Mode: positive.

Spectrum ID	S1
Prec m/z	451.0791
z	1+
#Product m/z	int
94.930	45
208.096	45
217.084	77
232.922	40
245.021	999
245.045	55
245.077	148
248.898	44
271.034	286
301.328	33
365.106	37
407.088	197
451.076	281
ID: The ion is C22H20KO8+. Another ion of the same compound would help confirm this. Eluted at 53 s.
Peak formulas, by exact mass: 451.076 C22H20KO8+ (precursor); 245.045 C13H9O5+; 245.021 C11H10KO4+

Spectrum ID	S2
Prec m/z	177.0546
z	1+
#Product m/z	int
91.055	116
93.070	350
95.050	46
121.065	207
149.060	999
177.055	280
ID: The ion is C10H9O3+. Likely class: Benzofurans. Eluted at 52 s.
Peak formulas, by exact mass: 177.055 C10H9O3+ (precursor); 149.060 C9H9O2+ loss of CO; 121.065 C8H9O+ loss of C2O2; 95.050 C6H7O+ loss of C4H2O2; 93.070 C7H9+ loss of C3O3; 91.055 C7H7+ loss of C3H2O3

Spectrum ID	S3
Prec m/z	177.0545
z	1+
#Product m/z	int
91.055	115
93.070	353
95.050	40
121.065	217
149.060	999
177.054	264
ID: The ion is C10H9O3+. Likely class: Benzofurans. Eluted at 46 s.
Peak formulas, by exact mass: 177.054 C10H9O3+ (precursor); 149.060 C9H9O2+ loss of CO; 121.065 C8H9O+ loss of C2O2; 95.050 C6H7O+ loss of C4H2O2; 93.070 C7H9+ loss of C3O3; 91.055 C7H7+ loss of C3H2O3

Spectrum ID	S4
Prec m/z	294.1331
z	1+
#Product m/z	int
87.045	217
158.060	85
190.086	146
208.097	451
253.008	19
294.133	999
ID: The ion is C15H20NO5+. Eluted at 60 s.
Peak formulas, by exact mass: 294.133 C15H20NO5+ (precursor); 208.097 C11H14NO3+ loss of C4H6O2; 190.086 C11H12NO2+; 158.060 C10H8NO+; 87.045 C4H7O2+

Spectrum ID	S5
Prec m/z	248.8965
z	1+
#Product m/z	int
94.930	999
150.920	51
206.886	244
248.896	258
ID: No annotation. Eluted at 56 s.

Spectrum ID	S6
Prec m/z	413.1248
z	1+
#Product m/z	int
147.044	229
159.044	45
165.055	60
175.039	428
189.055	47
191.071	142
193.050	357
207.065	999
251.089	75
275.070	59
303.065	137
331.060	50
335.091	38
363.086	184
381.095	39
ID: The ion is C22H21O8+. Eluted at 49 s.
Peak formulas, by exact mass: 363.086 C21H15O6+ loss of CH6O2; 331.060 C20H11O5+ loss of C2H10O3; 303.065 C19H11O4+; 275.070 C18H11O3+; 207.065 C11H11O4+; 193.050 C10H9O4+; 191.071 C11H11O3+; 189.055 C11H9O3+; 175.039 C10H7O3+; 165.055 C9H9O3+; 159.044 C10H7O2+; 147.044 C9H7O2+

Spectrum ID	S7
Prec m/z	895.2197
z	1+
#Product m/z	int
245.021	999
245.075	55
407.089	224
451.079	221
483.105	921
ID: No annotation. Eluted at 46 s.

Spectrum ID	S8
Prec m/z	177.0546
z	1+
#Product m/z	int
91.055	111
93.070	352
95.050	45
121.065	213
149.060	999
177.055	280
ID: The ion is C10H9O3+. Likely class: Benzofurans. Eluted at 58 s.
Peak formulas, by exact mass: 177.055 C10H9O3+ (precursor); 149.060 C9H9O2+ loss of CO; 121.065 C8H9O+ loss of C2O2; 95.050 C6H7O+ loss of C4H2O2; 93.070 C7H9+ loss of C3O3; 91.055 C7H7+ loss of C3H2O3

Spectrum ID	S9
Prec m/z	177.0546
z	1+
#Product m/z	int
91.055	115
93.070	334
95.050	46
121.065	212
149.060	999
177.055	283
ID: The ion is C10H9O3+. Likely class: Benzofurans. Eluted at 64 s.
Peak formulas, by exact mass: 177.055 C10H9O3+ (precursor); 149.060 C9H9O2+ loss of CO; 121.065 C8H9O+ loss of C2O2; 95.050 C6H7O+ loss of C4H2O2; 93.070 C7H9+ loss of C3O3; 91.055 C7H7+ loss of C3H2O3

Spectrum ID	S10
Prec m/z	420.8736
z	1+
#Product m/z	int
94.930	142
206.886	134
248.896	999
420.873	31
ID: Unassigned. Eluted at 61 s.

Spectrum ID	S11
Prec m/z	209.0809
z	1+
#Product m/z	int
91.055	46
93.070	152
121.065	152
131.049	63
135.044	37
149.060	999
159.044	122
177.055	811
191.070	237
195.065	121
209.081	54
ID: The ion is C11H13O4+. Eluted at 51 s.
Peak formulas, by exact mass: 209.081 C11H13O4+ (precursor); 195.065 C10H11O4+ loss of CH2; 191.070 C11H11O3+ loss of H2O; 177.055 C10H9O3+ loss of CH4O; 159.044 C10H7O2+ loss of CH6O2; 149.060 C9H9O2+ loss of C2H4O2; 131.049 C9H7O+ loss of C2H6O3; 121.065 C8H9O+ loss of C3H4O3; 93.070 C7H9+; 91.055 C7H7+

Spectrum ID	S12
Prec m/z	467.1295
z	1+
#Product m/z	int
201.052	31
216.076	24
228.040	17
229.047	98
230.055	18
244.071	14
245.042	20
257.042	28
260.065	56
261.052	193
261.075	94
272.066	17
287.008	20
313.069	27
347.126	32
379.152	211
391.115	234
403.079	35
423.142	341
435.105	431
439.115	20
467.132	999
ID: C23H24NaO9+; most likely C23H24O9 as [M+Na]+. No structure assigned. Eluted at 46 s.
Peak formulas, by exact mass: 467.132 C23H24NaO9+ (precursor); 435.105 C22H20NaO8+ loss of CH4O; 423.142 C22H24NaO7+ loss of CO2; 391.115 C21H20NaO6+ loss of C2H4O3; 379.152 C21H24NaO5+ loss of C2O4; 347.126 C20H20NaO4+; 313.069 C15H14NaO6+; 261.075 C12H14NaO5+; 261.052 C15H10NaO3+; 257.042 C12H10NaO5+; 245.042 C11H10NaO5+; 229.047 C11H10NaO4+; 201.052 C10H10NaO3+

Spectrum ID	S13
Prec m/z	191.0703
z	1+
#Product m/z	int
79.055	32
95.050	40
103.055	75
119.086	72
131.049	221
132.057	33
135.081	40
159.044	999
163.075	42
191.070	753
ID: The ion is C11H11O3+. Eluted at 59 s.
Peak formulas, by exact mass: 191.070 C11H11O3+ (precursor); 163.075 C10H11O2+ loss of CO; 159.044 C10H7O2+ loss of CH4O; 135.081 C9H11O+ loss of C2O2; 131.049 C9H7O+ loss of C2H4O2; 119.086 C9H11+ loss of C2O3; 103.055 C8H7+ loss of C3H4O3

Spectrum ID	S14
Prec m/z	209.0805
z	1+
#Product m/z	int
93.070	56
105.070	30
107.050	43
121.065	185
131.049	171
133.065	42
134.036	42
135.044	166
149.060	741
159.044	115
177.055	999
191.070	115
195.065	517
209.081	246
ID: The ion is C11H13O4+. Eluted at 40 s.
Peak formulas, by exact mass: 209.081 C11H13O4+ (precursor); 195.065 C10H11O4+ loss of CH2; 191.070 C11H11O3+ loss of H2O; 177.055 C10H9O3+ loss of CH4O; 159.044 C10H7O2+ loss of CH6O2; 149.060 C9H9O2+ loss of C2H4O2; 135.044 C8H7O2+ loss of C3H6O2; 133.065 C9H9O+ loss of C2H4O3; 131.049 C9H7O+ loss of C2H6O3; 121.065 C8H9O+ loss of C3H4O3; 107.050 C7H7O+; 93.070 C7H9+

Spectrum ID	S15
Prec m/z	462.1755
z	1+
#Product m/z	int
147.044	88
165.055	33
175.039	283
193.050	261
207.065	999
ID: Tentative composition C23H28NO9+. Eluted at 60 s.
Peak formulas, by exact mass: 207.065 C11H11O4+; 193.050 C10H9O4+; 175.039 C10H7O3+; 147.044 C9H7O2+

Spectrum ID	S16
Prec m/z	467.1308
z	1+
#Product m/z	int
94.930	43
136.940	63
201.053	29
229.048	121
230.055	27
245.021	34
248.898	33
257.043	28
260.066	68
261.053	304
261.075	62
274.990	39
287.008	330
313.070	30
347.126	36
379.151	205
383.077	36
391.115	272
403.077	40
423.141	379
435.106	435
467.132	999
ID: C23H24NaO9+; most likely C23H24O9 as [M+Na]+. No structure assigned. Eluted at 60 s.
Peak formulas, by exact mass: 467.132 C23H24NaO9+ (precursor); 435.106 C22H20NaO8+ loss of CH4O; 423.141 C22H24NaO7+ loss of CO2; 391.115 C21H20NaO6+ loss of C2H4O3; 383.077 C20H15O8+ loss of C3H9NaO; 347.126 C20H20NaO4+; 313.070 C15H14NaO6+; 261.075 C12H14NaO5+; 261.053 C15H10NaO3+; 260.066 C12H13NaO5+•; 257.043 C12H10NaO5+; 229.048 C11H10NaO4+; 201.053 C10H10NaO3+

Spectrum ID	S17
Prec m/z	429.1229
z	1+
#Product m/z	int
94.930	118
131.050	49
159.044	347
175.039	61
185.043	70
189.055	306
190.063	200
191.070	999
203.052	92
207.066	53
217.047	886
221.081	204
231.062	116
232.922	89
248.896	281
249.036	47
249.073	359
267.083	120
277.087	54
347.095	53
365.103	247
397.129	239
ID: No confident match or formula. Eluted at 58 s.

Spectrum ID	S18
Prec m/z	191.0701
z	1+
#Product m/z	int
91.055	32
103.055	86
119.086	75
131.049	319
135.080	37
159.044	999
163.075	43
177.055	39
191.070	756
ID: The ion is C11H11O3+. Eluted at 46 s.
Peak formulas, by exact mass: 191.070 C11H11O3+ (precursor); 163.075 C10H11O2+ loss of CO; 159.044 C10H7O2+ loss of CH4O; 131.049 C9H7O+ loss of C2H4O2; 119.086 C9H11+ loss of C2O3; 103.055 C8H7+ loss of C3H4O3

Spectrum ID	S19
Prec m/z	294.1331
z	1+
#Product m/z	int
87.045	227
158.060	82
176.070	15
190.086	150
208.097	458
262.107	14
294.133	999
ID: The ion is C15H20NO5+. Eluted at 54 s.
Peak formulas, by exact mass: 294.133 C15H20NO5+ (precursor); 208.097 C11H14NO3+ loss of C4H6O2; 190.086 C11H12NO2+; 158.060 C10H8NO+; 87.045 C4H7O2+

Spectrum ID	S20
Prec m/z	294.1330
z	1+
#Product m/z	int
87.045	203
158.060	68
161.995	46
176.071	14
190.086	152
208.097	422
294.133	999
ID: The ion is C15H20NO5+. Eluted at 41 s.
Peak formulas, by exact mass: 294.133 C15H20NO5+ (precursor); 208.097 C11H14NO3+ loss of C4H6O2; 190.086 C11H12NO2+; 158.060 C10H8NO+; 87.045 C4H7O2+

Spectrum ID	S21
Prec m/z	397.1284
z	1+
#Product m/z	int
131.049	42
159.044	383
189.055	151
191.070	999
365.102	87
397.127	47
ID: The ion is C22H21O7+. Eluted at 59 s.
Peak formulas, by exact mass: 397.127 C22H21O7+ (precursor); 365.102 C21H17O6+ loss of CH4O; 191.070 C11H11O3+; 189.055 C11H9O3+; 159.044 C10H7O2+; 131.049 C9H7O+

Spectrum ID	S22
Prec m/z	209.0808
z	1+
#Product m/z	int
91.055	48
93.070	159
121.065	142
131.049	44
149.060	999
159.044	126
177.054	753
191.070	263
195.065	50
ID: The ion is C11H13O4+. Eluted at 46 s.
Peak formulas, by exact mass: 195.065 C10H11O4+ loss of CH2; 191.070 C11H11O3+ loss of H2O; 177.054 C10H9O3+ loss of CH4O; 159.044 C10H7O2+ loss of CH6O2; 149.060 C9H9O2+ loss of C2H4O2; 131.049 C9H7O+ loss of C2H6O3; 121.065 C8H9O+ loss of C3H4O3; 93.070 C7H9+; 91.055 C7H7+

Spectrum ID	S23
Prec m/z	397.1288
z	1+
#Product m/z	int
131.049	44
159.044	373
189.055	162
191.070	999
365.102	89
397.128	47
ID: The ion is C22H21O7+. Eluted at 52 s.
Peak formulas, by exact mass: 397.128 C22H21O7+ (precursor); 365.102 C21H17O6+ loss of CH4O; 191.070 C11H11O3+; 189.055 C11H9O3+; 159.044 C10H7O2+; 131.049 C9H7O+

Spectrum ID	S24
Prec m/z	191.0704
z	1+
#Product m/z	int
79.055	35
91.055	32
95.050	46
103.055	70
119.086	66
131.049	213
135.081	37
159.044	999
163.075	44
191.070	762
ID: The ion is C11H11O3+. May be an in-source fragment. Eluted at 52 s.
Peak formulas, by exact mass: 191.070 C11H11O3+ (precursor); 163.075 C10H11O2+ loss of CO; 159.044 C10H7O2+ loss of CH4O; 131.049 C9H7O+ loss of C2H4O2; 119.086 C9H11+ loss of C2O3; 103.055 C8H7+ loss of C3H4O3; 95.050 C6H7O+ loss of C5H4O2

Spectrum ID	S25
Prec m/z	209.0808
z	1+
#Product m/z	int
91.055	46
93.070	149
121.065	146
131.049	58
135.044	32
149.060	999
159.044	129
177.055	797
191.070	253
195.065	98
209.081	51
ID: The ion is C11H13O4+. Eluted at 58 s.
Peak formulas, by exact mass: 209.081 C11H13O4+ (precursor); 195.065 C10H11O4+ loss of CH2; 191.070 C11H11O3+ loss of H2O; 177.055 C10H9O3+ loss of CH4O; 159.044 C10H7O2+ loss of CH6O2; 149.060 C9H9O2+ loss of C2H4O2; 131.049 C9H7O+ loss of C2H6O3; 121.065 C8H9O+ loss of C3H4O3; 93.070 C7H9+; 91.055 C7H7+

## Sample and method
Organism: Stachytarpheta cayennensis
Acquired on: Q Exactive
Sample: extract: methanol-water (4:1); latitude and longitude as deposited: 21.62 N, 158.02 W; method: C18 reverse phase, positive mode, Q Exactive; material: plant
Project: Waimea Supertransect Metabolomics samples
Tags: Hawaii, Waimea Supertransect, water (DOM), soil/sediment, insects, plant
